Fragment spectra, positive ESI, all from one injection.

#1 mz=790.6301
[184.0732,30%] = C5H15NO4P+; [185.0755,1%]; [787.6010,2%]; [787.6683,17%]; [790.6328,100%] = C44H89NO8P+ (precursor).
Assignment: Lipid: PC 36:0 (C44H88NO8P, [M+H]+). RT 7.8 min.

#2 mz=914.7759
[261.2216,2%]; [597.4882,13%] = C39H65O4+; [599.5042,11%] = C39H67O4+; [601.5192,9%] = C39H69O4+; [861.7355,3%]; [873.7184,3%]; [879.7457,100%] = C57H99O6+ (H2O + NH3 lost); [893.7213,60%]; [897.7618,2%]; [914.7833,42%] = C57H104NO7+ (precursor).
Assignment: C57H104NO7+; most likely C57H100O7 as [M+NH4]+. No structure assigned. (p = 0.93). RT 9.1 min.

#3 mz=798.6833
[264.2687,25%] = C18H34N+; [282.2784,2%]; [600.6067,11%] = C41H78NO+; [618.6188,42%] = C41H80NO2+; [636.6263,6%] = C41H82NO3+; [780.6719,100%] = C47H90NO7+ (H2O lost); [798.6825,41%] = C47H92NO8+ (precursor).
Assignment: Ion formula C47H92NO8+; adduct and structure open. Class: Sphingolipids. (p = 1.00). RT 8.2 min.

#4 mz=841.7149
[124.9996,1%]; [147.0430,2%] = C9H7O2+; [165.0541,3%] = C9H9O3+; [184.0725,24%] = C5H15NO4P+; [203.1062,2%] = C13H15O2+; [221.1162,4%] = C13H17O3+; [259.1686,6%] = C17H23O2+; [277.1814,1%]; [473.3984,3%]; [529.4606,21%]; [658.6292,1%]; [782.5529,1%]; [782.5745,1%]; [782.6103,1%]; [782.6367,1%]; [783.5715,5%]; [823.6807,1%]; [823.7154,1%]; [824.6600,1%]; [837.6868,1%]; [839.0436,1%]; [841.7103,100%] = C49H98N2O6P+ (precursor).
Assignment: Lipid SM 44:2;O2 (C49H97N2O6P, [M+H]+); chains and positions are not fixed. (p = 1.00). RT 8.4 min.

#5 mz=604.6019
[214.2496,1%]; [236.2351,3%] = C16H30N+; [250.2562,2%]; [252.2665,3%] = C17H34N+; [264.2684,43%] = C18H34N+; [282.2791,4%] = C18H36NO+; [282.2939,1%]; [340.3632,1%]; [586.5919,3%] = C40H76NO+ (H2O lost); [586.6104,2%]; [602.7018,2%]; [604.6046,100%] = C40H78NO2+ (precursor).
Assignment: Ion formula C40H78NO2+; adduct and structure open. (p = 1.00). RT 8.5 min.

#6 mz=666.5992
[262.2526,5%] = C18H32N+; [264.2681,36%] = C18H34N+; [265.2510,3%]; [282.2787,6%] = C18H36NO+; [293.2856,4%]; [339.2884,51%] = C21H39O3+; [365.3042,2%]; [367.3206,55%] = C23H43O3+; [369.3352,6%] = C23H45O3+; [369.3587,3%]; [534.5212,8%] = C35H68NO2+; [600.6084,3%]; [612.6063,6%]; [630.3215,3%]; [630.4648,3%]; [630.4831,5%]; [630.5557,28%]; [630.6193,70%]; [631.5663,100%] = C41H75O4+ (H2O + NH3 lost); [648.6226,2%]; [649.5682,6%]; [666.6049,57%] = C41H80NO5+ (precursor).
Assignment: Ion formula C41H80NO5+; adduct and structure open. (p = 0.99). RT 8.6 min.

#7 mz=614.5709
[313.2720,24%] = C19H37O3+; [327.2884,26%] = C20H39O3+; [341.3030,19%] = C21H41O3+; [529.4569,3%]; [574.4514,3%]; [574.5077,7%]; [577.6830,2%]; [579.5351,100%] = C37H71O4+ (H2O + NH3 lost); [597.5461,6%] = C37H73O5+ (NH3 lost); [614.5710,34%] = C37H76NO5+ (precursor).
Assignment: Lipid: DG 34:0 (C37H72O5, [M+NH4]+). RT 8.5 min.

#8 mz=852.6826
[184.0729,20%] = C5H15NO4P+; [493.3863,1%]; [603.5392,1%]; [669.6260,2%]; [786.6019,1%]; [793.6251,2%]; [810.6035,13%]; [827.6684,1%]; [837.6824,1%]; [844.6793,12%]; [849.9607,1%]; [852.6868,100%] = C50H95NO7P+ (precursor).
Assignment: ether phosphatidylcholine; PC O-42:4; C50H94NO7P; [M+H]+. RT 8.6 min.

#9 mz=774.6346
[184.0722,26%] = C5H15NO4P+; [591.5701,39%] = C39H75O3+; [732.5873,24%] = C41H83NO7P+ (C3H6 lost); [774.6349,100%] = C44H89NO7P+ (precursor).
Assignment: [M+H]+ of PC O-36:1, C44H88NO7P (rule-based lipid annotation). Sum composition; the individual chains are not resolved. RT 7.8 min.

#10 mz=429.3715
[69.0722,6%]; [137.0959,3%] = C9H13O+; [149.0956,7%] = C10H13O+; [163.1146,3%]; [165.0899,21%] = C10H13O2+; [176.0871,6%]; [177.0895,4%] = C11H13O2+; [179.1048,4%]; [187.1124,4%] = C13H15O+; [191.1069,17%] = C12H15O2+; [205.1227,3%] = C13H17O2+; [219.1335,6%]; [219.1454,5%]; [429.3727,100%] = C29H49O2+ (precursor).
Assignment: Ion formula C29H49O2+; adduct and structure open. (p = 0.98). RT 8.1 min.
Structure candidates for C29H48O2 [M+H]+, most likely first: Cc1c(C)c2c(c(C)c1O)CCC(C)(C=CCC(C)CCCC(C)CCCC(C)C)O2, p=0.26; something else, p=0.74

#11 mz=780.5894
[121.1018,1%]; [149.0238,3%] = C8H5O3+; [157.0983,1%]; [184.0733,1%]; [203.1799,2%] = C15H23+; [269.2273,1%]; [322.3477,2%] = C22H44N+; [335.3298,2%] = C23H43O+; [361.2734,29%] = C23H37O3+; [369.3491,1%]; [391.2847,3%] = C24H39O4+; [391.3146,1%]; [420.3236,18%]; [436.3408,1%]; [484.2793,4%] = C25H43NO6P+; [494.3574,1%]; [597.4832,2%]; [639.5716,8%] = C43H75O3+; [721.4799,2%]; [762.5800,1%] = C45H81NO6P+ (H2O lost); [780.5904,100%] = C45H83NO7P+ (precursor).
Assignment: C45H83NO7P+; most likely C45H82NO7P as [M+H]+. No structure assigned. (p = 0.99). RT 7.9 min.

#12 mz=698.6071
[135.1155,3%]; [147.1175,5%] = C11H15+; [161.1311,5%] = C12H17+; [175.1470,4%]; [215.1776,3%]; [233.2264,3%]; [243.2095,2%]; [277.2154,3%]; [295.2282,8%] = C18H31O3+; [319.2248,4%] = C20H31O3+; [330.2062,3%]; [368.1660,3%]; [369.3523,100%] = C27H45+; [391.2827,4%]; [663.5624,5%]; [663.5829,3%]; [680.6017,3%]; [687.5735,15%]; [687.6135,2%]; [698.6086,40%] = C45H80NO4+ (precursor).
Assignment: C45H80NO4+; most likely C45H76O4 as [M+NH4]+. No structure assigned. Class: Steroids and steroid derivatives. (p = 0.95). RT 8.6 min.

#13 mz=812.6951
[184.0729,8%]; [264.2686,23%] = C18H34N+; [282.2787,2%]; [614.6244,11%] = C42H80NO+; [632.6354,37%] = C42H82NO2+; [650.6447,5%] = C42H84NO3+; [671.6299,10%] = C45H83O3+; [782.5697,9%]; [794.6884,100%] = C48H92NO7+ (H2O lost); [812.6942,33%] = C48H94NO8+ (precursor).
Assignment: Ion formula C48H94NO8+; adduct and structure open. (p = 1.00). RT 8.5 min.

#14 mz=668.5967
[250.2548,2%]; [252.2728,3%]; [262.2519,21%]; [264.2679,21%]; [280.2613,3%]; [280.2858,2%]; [282.2797,4%] = C18H36NO+; [548.4934,2%]; [589.5336,2%]; [598.5807,2%]; [603.5457,3%]; [603.5878,4%]; [610.5953,10%]; [628.5358,2%]; [628.5540,2%]; [628.6015,72%]; [646.4991,2%]; [646.5297,2%]; [646.6119,14%]; [650.6456,3%]; [668.5935,100%] = C42H79NNaO3+ (precursor).
Assignment: C42H79NNaO3+; most likely C42H79NO3 as [M+Na]+. No structure assigned. (p = 0.95). RT 8.2 min.

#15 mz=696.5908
[135.1163,2%]; [147.1164,3%]; [161.1328,3%]; [293.2115,10%] = C18H29O3+; [311.2206,8%] = C18H31O4+; [369.3521,100%] = C27H45+; [467.4119,2%]; [495.4384,2%]; [581.5423,6%]; [618.6187,3%]; [645.4435,11%]; [656.5838,5%]; [679.5670,15%] = C45H75O4+ (NH3 lost); [696.5917,11%] = C45H78NO4+ (precursor).
Assignment: C45H78NO4+; most likely C45H74O4 as [M+NH4]+. No structure assigned. (p = 0.97). RT 8.8 min.

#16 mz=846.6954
[184.0733,25%] = C5H15NO4P+; [299.0614,2%]; [355.0690,6%]; [429.0935,2%]; [599.5039,3%]; [647.4598,2%] = C35H68O8P+; [649.5195,6%] = C36H74O7P+; [657.5839,3%]; [686.6444,7%] = C45H84NO3+; [759.5726,6%]; [773.4973,4%]; [773.5422,2%]; [788.6118,5%] = C44H87NO8P+ (C4H10 lost); [830.5717,5%]; [830.7024,32%]; [831.6975,4%]; [832.2429,20%]; [832.5833,34%]; [832.6638,2%]; [832.7051,10%]; [844.0085,2%]; [846.6963,100%] = C48H97NO8P+ (precursor).
Assignment: Fragments are those of a phosphatidylcholine. Mass fits PC 40:0, C48H96NO8P, as [M+H]+. Only the total of carbons and double bonds is known. RT 9.1 min.

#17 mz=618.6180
[228.2653,2%]; [247.2411,2%] = C18H31+; [250.2501,2%]; [252.2664,4%] = C17H34N+; [264.2676,44%] = C18H34N+; [268.2574,2%]; [282.2776,8%] = C18H36NO+; [354.3737,1%]; [588.6030,2%] = C40H78NO+ (CH2O lost); [600.6099,12%] = C41H78NO+ (H2O lost); [618.6186,100%] = C41H80NO2+ (precursor).
Assignment: Ion formula C41H80NO2+; adduct and structure open. (p = 1.00). RT 8.7 min.

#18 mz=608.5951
[236.2362,16%] = C16H30N+; [238.2537,2%]; [250.2523,34%] = C17H32N+; [254.2489,2%]; [264.2681,10%] = C18H34N+; [268.2628,6%] = C17H34NO+; [340.3551,2%]; [560.5703,6%]; [572.5769,8%] = C39H74NO+ (2 H2O lost); [590.5862,100%] = C39H76NO2+ (H2O lost); [608.5953,21%] = C39H78NO3+ (precursor).
Assignment: Ion formula C39H78NO3+; adduct and structure open. (p = 1.00). RT 8.3 min.

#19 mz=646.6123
[262.2511,29%] = C18H32N+; [264.2691,23%] = C18H34N+; [280.2642,5%] = C18H34NO+; [282.2791,4%]; [419.3498,3%]; [576.5258,3%]; [576.5447,5%]; [589.4531,5%]; [589.5355,5%]; [598.5911,3%]; [603.5344,16%]; [610.5904,9%] = C42H76NO+ (2 H2O lost); [628.4225,2%]; [628.5103,3%]; [628.6021,100%] = C42H78NO2+ (H2O lost); [646.6138,28%] = C42H80NO3+ (precursor).
Assignment: Ion formula C42H80NO3+; adduct and structure open. (p = 0.99). RT 8.2 min.

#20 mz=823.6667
[184.0730,2%]; [618.6180,1%]; [640.5992,11%]; [669.6105,1%]; [682.6172,1%]; [751.5248,1%]; [764.5927,21%] = C43H84NNaO6P+ (C3H9N lost); [780.6726,2%]; [810.6001,18%]; [823.6668,100%] = C46H93N2NaO6P+ (precursor).
Assignment: C46H93N2NaO6P+; most likely C46H93N2O6P as [M+Na]+. No structure assigned. (p = 0.95). RT 8.2 min.

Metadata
Sample origin: Mus musculus
Run details: time: 10 months; material: plasma; treatment: maternal Western diet plus BPA
Study: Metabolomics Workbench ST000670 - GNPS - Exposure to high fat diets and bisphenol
